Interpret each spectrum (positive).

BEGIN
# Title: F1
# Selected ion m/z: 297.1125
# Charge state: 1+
[59.0496,12.2] = C3H7O+
[81.0337,3.3]
[81.0702,4.5] = C6H9+
[87.0442,7.8] = C4H7O2+
[91.8882,4.3]
[95.0856,4.1] = C7H11+
[107.0492,9.9] = C7H7O+
[107.0856,2.6]
[121.0287,6.2] = C7H5O2+
[121.0650,7.8] = C8H9O+
[121.1016,2.7]
[123.0444,10.6] = C7H7O2+
[147.0443,7.4] = C9H7O2+
[147.0808,3.4]
[149.0599,100.0] = C9H9O2+
[150.0629,9.9]
[161.0599,5.4] = C10H9O2+
[175.0762,3.0]
[251.1068,3.6]
[261.0909,7.1] = C18H13O2+ (2 H2O lost)
[279.1019,7.6] = C18H15O3+ (H2O lost)
[297.1121,22.0] = C18H17O4+ precursor
END
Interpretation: The ion is C18H17O4+. Estimated probability 0.99. RT = 196 s

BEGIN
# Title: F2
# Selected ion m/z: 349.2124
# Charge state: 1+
[55.0548,3.7]
[83.0857,3.5]
[108.0809,9.8] = C7H10N+
[124.0760,2.8]
[126.0917,6.2] = C7H12NO+
[136.0761,2.9]
[164.0707,21.9] = C9H10NO2+
[182.0816,21.4] = C9H12NO3+
[196.0973,23.0] = C10H14NO3+
[197.1010,2.3]
[224.1282,100.0] = C12H18NO3+
[225.1317,13.0]
[226.0531,2.2]
[349.2132,8.1] = C19H29N2O4+ precursor
END
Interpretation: Ion formula probably C19H29N2O4+. This ion alone may not settle the call. Estimated probability 0.61. RT = 200 s

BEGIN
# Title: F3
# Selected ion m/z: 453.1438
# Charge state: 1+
[110.0715,3.6]
[153.0701,2.7]
[156.0768,2.0]
[178.0778,6.2]
[180.0810,13.9] = C13H10N+
[190.0656,12.8] = C14H8N+
[192.0683,2.1]
[201.0430,3.5]
[206.0844,7.1]
[207.0920,100.0] = C14H11N2+
[208.0954,14.1]
[219.0532,7.3] = C8H12ClN2O3+
[235.0979,29.2] = C14H11N4+
[236.1018,4.4]
END
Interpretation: The ion is C22H22ClN6O3+. Estimated probability 0.93. RT = 209 s

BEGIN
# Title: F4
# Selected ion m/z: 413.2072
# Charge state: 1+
[107.0492,2.3]
[108.0808,6.2] = C7H10N+
[121.0287,100.0] = C7H5O2+
[122.0320,7.3]
[126.0916,5.0] = C7H12NO+
[150.0916,21.0] = C9H12NO+
[151.0950,2.4]
[154.0864,2.1]
[168.1021,14.4] = C9H14NO2+
[224.1284,2.0]
[233.1647,3.5]
[275.1755,18.7] = C16H23N2O2+
[276.1789,2.3]
[288.1230,5.0] = C16H18NO4+
[293.1862,8.8] = C16H25N2O3+
[294.1898,2.3]
END
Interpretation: The ion is C23H29N2O5+. Estimated probability 0.97. RT = 212 s

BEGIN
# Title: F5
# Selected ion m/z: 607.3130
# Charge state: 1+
[180.1022,6.0] = C10H14NO2+
[301.1548,26.8] = C17H21N2O3+
[302.1580,6.0]
[303.1708,3.4]
[315.1341,8.3] = C17H19N2O4+
[316.1376,3.8]
[317.1496,100.0] = C17H21N2O4+
[318.1528,16.6]
END
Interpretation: The ion is C33H43N4O7+. Likely class: Tetrapyrroles and derivatives. Estimated probability 0.99. RT = 215 s

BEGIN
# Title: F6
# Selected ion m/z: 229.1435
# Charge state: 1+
[67.0546,8.3] = C5H7+
[81.0700,25.2] = C6H9+
[91.0542,9.8] = C7H7+
[97.0648,7.7] = C6H9O+
[105.0700,15.1] = C8H9+
[107.0856,9.5] = C8H11+
[119.0858,14.0] = C9H11+
[121.1014,20.8] = C9H13+
[123.1170,20.4] = C9H15+
[137.0965,11.3] = C9H13O+ (C3H8O3 lost)
[147.1171,94.2] = C11H15+ (CH6O4 lost)
[148.1204,11.3]
[149.1326,9.5] = C11H17+ (CH4O4 lost)
[157.1014,15.7] = C12H13+ (H8O4 lost)
[165.1275,42.3] = C11H17O+ (CH2O2 + H2O lost)
[175.1120,20.2] = C12H15O+ (3 H2O lost)
[177.1277,12.1]
[193.1226,10.7] = C12H17O2+ (2 H2O lost)
[195.1384,36.2]
[211.1331,13.4] = C12H19O3+ (H2O lost)
[212.1647,14.6]
[229.1435,100.0] = C12H21O4+ precursor
END
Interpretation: The ion is C12H21O4+. Estimated probability 1.00. RT = 219 s

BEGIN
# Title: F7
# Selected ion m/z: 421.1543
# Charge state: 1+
[81.0700,3.6]
[83.0856,3.8]
[95.0855,3.3]
[121.1011,3.1]
[169.0528,11.0] = C8H10ClN2+
[178.0783,3.3]
[180.0811,15.4] = C13H10N+
[190.0657,5.9] = C14H8N+
[192.0693,3.0]
[192.0810,14.5] = C14H10N+
[193.0849,3.3]
[206.0842,8.9]
[207.0920,100.0] = C14H11N2+
[208.0953,10.6]
[235.0978,18.0] = C14H11N4+
[258.1025,10.2] = C17H12N3+
[269.1750,7.1]
[322.1345,3.0]
[339.1597,13.5] = C22H19N4+ (H3ClN2O lost)
[346.0988,4.1]
[375.1371,10.4]
[403.1425,3.7] = C22H20ClN6+ (H2O lost)
END
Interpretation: Level 3: C22H21ClN6O | [M+H]+ | Losartan Carboxaldehyde or isomer | CCCCc1nc(Cl)c(C=O)n1Cc1ccc(-c2ccccc2-c2nn[nH]n2)cc1. Belongs to Azoles. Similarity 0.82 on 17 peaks. RT = 219 s

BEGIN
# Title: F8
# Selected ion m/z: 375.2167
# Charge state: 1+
[81.0702,20.3] = C6H9+
[91.8891,12.3]
[93.0700,11.8] = C7H9+
[95.0858,16.8] = C7H11+
[107.0859,11.3] = C8H11+
[121.1015,15.4] = C9H13+
[135.1172,13.5] = C10H15+
[143.0859,12.6] = C11H11+
[145.1016,15.0] = C11H13+
[147.0807,36.9] = C10H11O+
[161.0601,22.1] = C10H9O2+
[173.0968,23.8] = C12H13O+
[225.1275,16.0] = C16H17O+
[255.1385,11.3] = C17H19O2+
[265.1584,51.7] = C19H21O+
[266.1622,12.1]
[283.1701,19.7] = C19H23O2+ (C3H8O3 lost)
[293.1538,51.4] = C20H21O2+ (C2H10O3 lost)
[311.1643,100.0] = C20H23O3+ (C2H8O2 lost)
[312.1681,20.8]
[329.1761,13.9] = C20H25O4+ (C2H6O lost)
[375.2138,40.1] = C22H31O5+ precursor
END
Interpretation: Ion C22H31O5+, likely [M+H]+ of C22H30O5; structure open. Estimated probability 0.96. RT = 223 s

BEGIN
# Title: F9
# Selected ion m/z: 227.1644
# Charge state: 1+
[57.0703,4.1] = C4H9+
[81.0700,2.6]
[90.9767,36.4]
[95.0855,3.2]
[97.0649,2.6]
[107.0856,2.7]
[109.0650,2.3]
[109.1014,2.8]
[121.1016,4.6] = C9H13+
[123.0807,7.1] = C8H11O+
[147.1171,4.6] = C11H15+ (C2H8O3 lost)
[149.0962,2.9]
[153.0913,4.4] = C9H13O2+ (C4H10O lost)
[158.9643,3.7]
[165.1275,2.9]
[169.0859,4.7] = C9H13O3+ (C4H10 lost)
[184.1002,2.2]
[209.1540,100.0] = C13H21O2+ (H2O lost)
[210.1573,14.8]
[227.1643,6.2] = C13H23O3+ precursor
END
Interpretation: Ion C13H23O3+, likely [M+H]+ of C13H22O3; structure open. Estimated probability 0.98. RT = 225 s

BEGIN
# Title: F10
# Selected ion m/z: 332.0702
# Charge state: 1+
[95.0604,100.0] = C5H7N2+
[96.0638,5.8]
[121.0399,46.2] = C6H5N2O+
[122.0431,2.5]
[136.0873,2.1] = C7H10N3+
[164.0820,22.9] = C8H10N3O+
[165.0854,2.4]
[332.0701,16.5] = C15H14N3O4S+ precursor
END
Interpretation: C15H13N3O4S, seen as [M+H]+. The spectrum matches Piroxicam, CN1C(C(=O)Nc2ccccn2)=C(O)c2ccccc2S1(=O)=O (MSI level 2). The spectrum does not separate it from COC(=O)Nc1nc2ccc(S(=O)(=O)c3ccccc3)cc2[nH]1. Compound class: Organoheterocyclic compounds / Benzothiazines. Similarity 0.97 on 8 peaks. RT = 226 s

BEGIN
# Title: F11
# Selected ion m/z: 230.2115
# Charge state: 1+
[55.0547,22.9] = C4H7+
[57.0704,23.8] = C4H9+
[69.0702,55.4] = C5H9+
[81.0701,41.6] = C6H9+
[83.0857,48.4] = C6H11+
[93.0700,17.7] = C7H9+
[95.0856,48.2] = C7H11+
[97.0649,19.9] = C6H9O+
[97.1013,51.9] = C7H13+
[107.0857,29.4] = C8H11+
[109.1014,17.9] = C8H13+
[111.0807,21.5] = C7H11O+
[111.1171,14.6] = C8H15+
[121.1014,50.6] = C9H13+
[125.0965,17.6] = C8H13O+
[135.1172,34.8] = C10H15+ (C3H13NO2 lost)
[139.1122,19.9]
[177.1640,100.0] = C13H21+ (2 H2O + NH3 lost)
[178.1674,15.3]
[195.1749,56.5] = C13H23O+ (H2O + NH3 lost)
[212.2011,32.6] = C13H26NO+ (H2O lost)
[230.2114,15.9] = C13H28NO2+ precursor
END
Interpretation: The ion is C13H28NO2+. Likely class: Fatty Acyls. Estimated probability 0.99. RT = 233 s

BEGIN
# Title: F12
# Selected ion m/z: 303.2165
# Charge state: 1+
[67.0546,5.3] = C5H7+
[81.0701,10.8] = C6H9+
[83.0857,7.6] = C6H11+
[90.9767,8.8]
[93.0700,17.7] = C7H9+
[95.0855,8.6] = C7H11+
[107.0856,12.5] = C8H11+
[119.0858,6.1] = C9H11+
[121.1014,31.8] = C9H13+
[131.0860,5.9] = C10H11+
[133.1017,9.3] = C10H13+
[135.1171,10.5] = C10H15+
[137.0964,9.2] = C9H13O+
[147.1172,8.3] = C11H15+
[149.0964,5.8] = C10H13O+
[151.1121,8.1] = C10H15O+
[153.0913,7.3] = C9H13O2+
[213.1644,9.9] = C16H21+ (H10O5 lost)
[231.1742,8.7] = C16H23O+ (H8O4 lost)
[249.1851,100.0] = C16H25O2+ (3 H2O lost)
[250.1886,18.8]
[267.1959,12.3] = C16H27O3+ (2 H2O lost)
END
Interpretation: Ion C16H31O5+, likely [M+H]+ of C16H30O5; structure open. Likely class: Fatty Acyls. Estimated probability 0.99. RT = 235 s

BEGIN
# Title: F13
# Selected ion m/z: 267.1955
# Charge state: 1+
[79.0544,16.9] = C6H7+
[81.0701,16.7] = C6H9+
[83.0857,16.7] = C6H11+
[91.0543,15.4] = C7H7+
[93.0699,23.6] = C7H9+
[95.0857,18.0] = C7H11+
[107.0856,21.8] = C8H11+
[119.0860,12.2] = C9H11+
[121.1014,53.5] = C9H13+
[123.0807,12.6] = C8H11O+
[133.1015,29.6] = C10H13+
[135.1170,18.5] = C10H15+
[137.0965,37.6] = C9H13O+
[147.1174,13.3] = C11H15+
[149.0964,12.2] = C10H13O+
[151.1122,20.6] = C10H15O+
[184.0999,19.9]
[213.1639,21.4] = C16H21+ (3 H2O lost)
[231.1745,15.9] = C16H23O+ (2 H2O lost)
[249.1851,100.0] = C16H25O2+ (H2O lost)
[250.1888,16.8]
[267.1960,17.6] = C16H27O3+ precursor
END
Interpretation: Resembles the [M+H-2H2O]+ spectrum of FA 18:2;O3 (m/z 293.2111); the precursor differs by -C2H2. Ion formula C16H27O3+. The scaffold is a hypothesis. RT = 235 s

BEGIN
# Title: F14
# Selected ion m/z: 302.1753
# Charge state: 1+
[69.0702,3.1] = C5H9+
[84.0809,3.6] = C5H10N+
[86.0965,18.4] = C5H12N+
[112.0759,22.6] = C6H10NO+
[113.0792,2.0]
[123.0443,27.2] = C7H7O2+
[124.0477,2.4]
[138.0918,3.2] = C8H12NO+
[149.0600,2.3] = C9H9O2+
[164.1071,1.9] = C10H14NO+
[171.0804,1.9] = C12H11O+
[175.0756,1.2] = C11H11O2+
[179.1308,8.9] = C11H17NO+•
[180.1398,2.5]
[181.0651,1.7]
[189.0914,3.8] = C12H13O2+
[199.0758,2.1] = C13H11O2+
[216.0739,1.2]
[217.0860,2.9] = C13H13O3+ (C5H11N lost)
[243.1494,1.2]
[249.1854,1.6]
[302.1752,100.0] = C18H24NO3+ precursor
END
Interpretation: Ion C18H24NO3+, likely [M+H]+ of C18H23NO3; structure open. Estimated probability 0.94. RT = 241 s.
Ranked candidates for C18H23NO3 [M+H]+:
- O=C(C=CC=CCCc1ccc(O)c(O)c1)N1CCCCC1 (in silico) 0.19
- something else 0.81

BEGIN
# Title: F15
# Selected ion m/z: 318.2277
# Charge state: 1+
[67.0546,8.9] = C5H7+
[81.0700,32.4] = C6H9+
[83.0857,9.9] = C6H11+
[95.0856,33.4] = C7H11+
[109.1014,27.7] = C8H13+
[121.1014,13.0] = C9H13+
[123.1171,9.8] = C9H15+
[133.1016,8.9] = C10H13+
[135.1173,21.0] = C10H15+
[137.0967,13.0] = C9H13O+
[139.0758,14.1] = C8H11O2+
[145.1017,7.7] = C11H13+
[153.0912,8.8] = C9H13O2+
[155.1069,7.6] = C9H15O2+
[201.1643,60.4] = C15H21+
[219.1745,54.0] = C15H23O+ (CH9NO4 lost)
[220.1782,10.3]
[237.1850,100.0] = C15H25O2+ (CH7NO3 lost)
[238.1883,17.6]
[247.1700,11.7] = C16H23O2+ (H9NO3 lost)
[265.1800,32.7] = C16H25O3+ (2 H2O + NH3 lost)
[283.1907,20.1] = C16H27O4+ (H2O + NH3 lost)
END
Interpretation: Ion C16H32NO5+, likely [M+NH4]+ of C16H28O5; structure open. Estimated probability 0.99. RT = 243 s

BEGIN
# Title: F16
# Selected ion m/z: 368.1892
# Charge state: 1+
[67.0546,11.4] = C5H7+
[79.0545,8.0] = C6H7+
[81.0701,15.0] = C6H9+
[86.0061,10.6] = C3H4NS+
[91.0542,11.2] = C7H7+
[93.0700,10.6] = C7H9+
[95.0856,21.3] = C7H11+
[107.0855,9.1] = C8H11+
[114.0552,7.5] = C5H8NO2+
[116.0707,30.5] = C5H10NO2+
[119.0859,12.4] = C9H11+
[121.1015,9.3] = C9H13+
[132.0116,76.7] = C4H6NO2S+
[135.1174,7.3] = C10H15+
[146.0275,10.4] = C5H8NO2S+
[159.1174,9.6] = C12H15+
[161.1325,15.3] = C12H17+
[187.1488,14.3] = C14H19+
[262.1622,9.9] = C16H24NS+
[308.1676,48.3] = C17H26NO2S+ (C2H4O2 lost)
[322.1830,31.3] = C18H28NO2S+ (CH2O2 lost)
[368.1891,100.0] = C19H30NO4S+ precursor
END
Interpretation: Ion C19H30NO4S+, likely [M+H]+ of C19H29NO4S; structure open. Estimated probability 0.88. RT = 243 s

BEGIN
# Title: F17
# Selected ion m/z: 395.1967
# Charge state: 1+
[107.0493,31.6] = C7H7O+
[152.0709,2.5]
[229.1337,16.3] = C14H17N2O+
[230.1369,2.9]
[271.1444,4.4] = C16H19N2O2+
[289.1548,100.0] = C16H21N2O3+
[290.1584,18.6]
[395.1966,6.9] = C23H27N2O4+ precursor
END
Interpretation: Ion C23H27N2O4+, likely [M+H]+ of C23H26N2O4; structure open. Estimated probability 0.98. RT = 246 s

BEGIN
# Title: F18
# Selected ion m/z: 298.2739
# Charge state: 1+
[55.0547,26.3] = C4H7+
[57.0704,29.6] = C4H9+
[69.0702,100.0] = C5H9+
[81.0700,61.3] = C6H9+
[83.0856,81.0] = C6H11+
[86.0965,23.7] = C5H12N+
[93.0699,24.6] = C7H9+
[95.0855,56.4] = C7H11+
[97.1012,76.5] = C7H13+
[107.0857,33.9] = C8H11+
[109.1014,42.5] = C8H13+
[111.1170,37.5] = C8H15+
[112.0758,53.7] = C6H10NO+
[121.1015,36.3] = C9H13+
[123.1171,26.9] = C9H15+
[133.1016,30.8] = C10H13+
[147.1171,23.6] = C11H15+
[163.1481,25.3] = C12H19+
[169.0649,40.3]
[215.0705,52.5]
[245.2266,32.4] = C18H29+ (2 H2O + NH3 lost)
[298.2744,24.4] = C18H36NO2+ precursor
END
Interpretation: The ion is C18H36NO2+. Estimated probability 1.00. RT = 249 s

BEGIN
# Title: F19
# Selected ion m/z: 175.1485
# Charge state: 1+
[50.9609,3.3]
[67.0544,5.7] = C5H7+
[81.0700,12.2] = C6H9+ (C7H10 lost)
[87.0442,7.3]
[91.0543,7.8] = C7H7+ (C6H12 lost)
[93.0700,7.6] = C7H9+ (C6H10 lost)
[95.0856,10.6] = C7H11+ (C6H8 lost)
[97.0075,6.4]
[105.0700,11.7] = C8H9+ (C5H10 lost)
[106.9920,14.4]
[107.0857,11.2] = C8H11+ (C5H8 lost)
[119.0857,21.4] = C9H11+ (C4H8 lost)
[125.0027,18.2]
[130.8687,5.6]
[133.1017,33.6] = C10H13+ (C3H6 lost)
[146.9621,7.2]
[147.1173,12.8] = C11H15+ (C2H4 lost)
[166.0496,4.8]
[175.1483,100.0] = C13H19+ precursor
END
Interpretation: The ion is C13H19+. Possibly formed in the source. Estimated probability 1.00. RT = 250 s

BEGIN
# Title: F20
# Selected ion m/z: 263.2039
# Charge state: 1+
[55.0547,35.5] = C4H7+
[57.0704,25.9] = C4H9+
[65.0059,7.5] = CH5OS+
[69.0702,100.0] = C5H9+
[71.0859,6.8] = C5H11+
[71.8813,5.3]
[80.9480,23.2]
[83.0857,72.4] = C6H11+
[91.8891,6.8]
[95.0859,7.8] = C7H11+
[97.1012,62.5] = C7H13+
[109.1012,7.8] = C8H13+
[111.1171,22.1] = C8H15+
[128.9539,39.6]
[137.9061,6.8]
[226.0504,6.6]
[245.1933,66.6] = C14H29OS+ (H2O lost)
[246.1970,9.0]
[263.2041,55.4] = C14H31O2S+ precursor
END
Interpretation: Ion C14H31O2S+, likely [M+H]+ of C14H30O2S; structure open. Estimated probability 0.92. RT = 251 s

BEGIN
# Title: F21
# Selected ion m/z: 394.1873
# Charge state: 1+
[57.0704,7.1] = C4H9+
[85.0648,4.9] = C5H9O+
[107.0492,7.1] = C7H7O+
[149.0234,2.6]
[153.0698,4.0] = C12H9+
[180.0812,19.3] = C13H10N+
[181.0844,2.7]
[190.0654,7.7] = C14H8N+
[192.0685,2.7]
[206.0840,11.3] = C14H10N2+•
[207.0921,100.0] = C14H11N2+
[208.0954,14.6]
[223.0984,3.1]
[229.1336,4.6] = C14H17N2O+
[235.0979,92.6] = C14H11N4+
[236.1016,14.4]
[253.1083,4.1] = C14H13N4O+
[289.1548,17.5] = C16H21N2O3+
[291.1496,9.5] = C19H19N2O+
[310.1301,24.9] = C16H16N5O2+ (C5H8O lost)
[311.1330,5.9]
[394.1855,8.0] = C21H24N5O3+ precursor
END
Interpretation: Ion C21H24N5O3+, likely [M+H]+ of C21H23N5O3; structure open. Likely class: Carboxylic acids and derivatives. Estimated probability 0.96. RT = 252 s.
Ranked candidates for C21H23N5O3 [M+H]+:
- CCCCC(=O)N(CC(=O)O)Cc1ccc(-c2ccccc2-c2nn[nH]n2)cc1 0.49
- CCCCC(=O)OCC(=O)NCc1ccc(-c2ccccc2-c2nn[nH]n2)cc1 0.04
- something else 0.47

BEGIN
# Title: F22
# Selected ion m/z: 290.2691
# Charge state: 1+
[56.0500,7.1] = C3H6N+
[57.0704,3.5] = C4H9+
[58.0656,3.8] = C3H8N+
[71.0858,2.8] = C5H11+
[74.0603,6.1] = C3H8NO+
[88.0757,7.6] = C4H10NO+
[90.9767,3.2]
[91.8893,1.6]
[109.1013,1.5] = C8H13+
[118.0865,3.7] = C5H12NO2+
[119.0859,2.2] = C9H11+
[121.1014,1.4] = C9H13+
[122.0814,6.9] = C4H12NO3+
[166.0867,1.6]
[191.1071,2.3]
[226.1800,2.1]
[242.2479,34.8] = C15H32NO+ (CH4O2 lost)
[243.2512,5.4]
[250.1779,4.0]
[273.1857,2.0]
[273.8462,1.7]
[290.2690,100.0] = C16H36NO3+ precursor
END
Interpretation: The ion is C16H36NO3+. Estimated probability 0.93. RT = 254 s.
Ranked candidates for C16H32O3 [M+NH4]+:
- 16-hydroxypalmitic acid, O=C(O)CCCCCCCCCCCCCCCO 0.08
- hydroxyhexadecanoate, CCCCCCCCCCCCCCC(O)C(=O)O 0.03
- something else 0.89

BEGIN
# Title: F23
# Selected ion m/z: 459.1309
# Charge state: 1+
[69.0703,6.1] = C5H9+
[95.0855,7.5] = C7H11+
[97.0652,7.0] = C6H9O+
[98.9165,6.2]
[109.1014,6.8] = C8H13+
[119.0860,7.0] = C9H11+
[147.8101,7.4]
[171.2106,6.0]
[181.0510,13.7]
[207.0921,31.2]
[225.0407,10.2]
[229.0741,13.6]
[358.1210,100.0]
[359.1247,27.1]
[360.1176,13.9]
[387.1345,43.4]
[388.1386,20.3]
[389.1318,12.0]
[415.1411,23.5] = C21H21ClN6Na+ (CO2 lost)
[416.1143,17.2]
[416.1423,11.5]
[459.1307,29.5] = C22H21ClN6NaO2+ precursor
END
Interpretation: Best structure, with high confidence: Losartan carboxylic acid, CCCCc1nc(Cl)c(C(=O)O)n1Cc1ccc(-c2ccccc2-c2nn[nH]n2)cc1 (C22H21ClN6O2, [M+Na]+). Estimated probability 0.99. RT = 257 s.
Ranked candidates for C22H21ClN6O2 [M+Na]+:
- Losartan carboxylic acid, CCCCc1nc(Cl)c(C(=O)O)n1Cc1ccc(-c2ccccc2-c2nn[nH]n2)cc1 0.99
- something else 0.01

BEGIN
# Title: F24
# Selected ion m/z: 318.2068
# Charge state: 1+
[55.0184,5.2] = C3H3O+
[57.0704,8.7] = C4H9+
[67.0546,6.9] = C5H7+
[72.0811,50.0] = C4H10N+
[74.0967,10.1] = C4H12N+
[81.0701,6.4] = C6H9+
[95.0490,4.9] = C6H7O+
[95.0856,8.1] = C7H11+
[97.0648,5.3] = C6H9O+
[98.0603,5.4] = C5H8NO+
[109.1013,8.0] = C8H13+
[115.0756,4.7] = C6H11O2+
[121.1014,4.6] = C9H13+
[123.0442,27.4] = C7H7O2+
[137.0601,4.5] = C8H9O2+
[149.0598,9.1] = C9H9O2+
[163.0755,7.4] = C10H11O2+
[194.1184,6.9] = C11H16NO2+
[196.1702,6.0] = C12H22NO+
[201.0916,5.5] = C13H13O2+
[203.1071,6.5] = C13H15O2+
[318.2064,100.0] = C19H28NO3+ precursor
END
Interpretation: The ion is C19H28NO3+. Estimated probability 0.99. RT = 263 s

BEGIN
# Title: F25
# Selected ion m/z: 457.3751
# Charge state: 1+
[54.9390,4.6]
[60.0560,5.2]
[70.0654,22.5] = C4H8N+
[80.9766,7.3]
[87.8686,6.7]
[92.8897,5.8]
[96.0732,5.8]
[106.8571,6.2]
[112.0872,6.9] = C5H10N3+
[115.0868,8.2] = C5H11N2O+
[116.0710,15.6] = C5H10NO2+
[158.0925,40.9] = C6H12N3O2+
[175.1189,12.5] = C6H15N4O2+
[239.2366,7.0] = C16H31O+
[311.8939,6.2]
[326.8309,5.9]
[348.8460,7.4]
[422.3369,10.6] = C24H44N3O3+ (H2O + NH3 lost)
[457.3743,100.0] = C24H49N4O4+ precursor
END
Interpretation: Ion C24H49N4O4+, likely [M+H]+ of C24H48N4O4; structure open. Likely class: Carboxylic acids and derivatives. Estimated probability 0.94. RT = 265 s.
Ranked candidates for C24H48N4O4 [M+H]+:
- CCCCCCCCCCCCCCCC(O)CC(=O)NC(CCCNC(=N)N)C(=O)O (in silico) 0.19
- something else 0.81
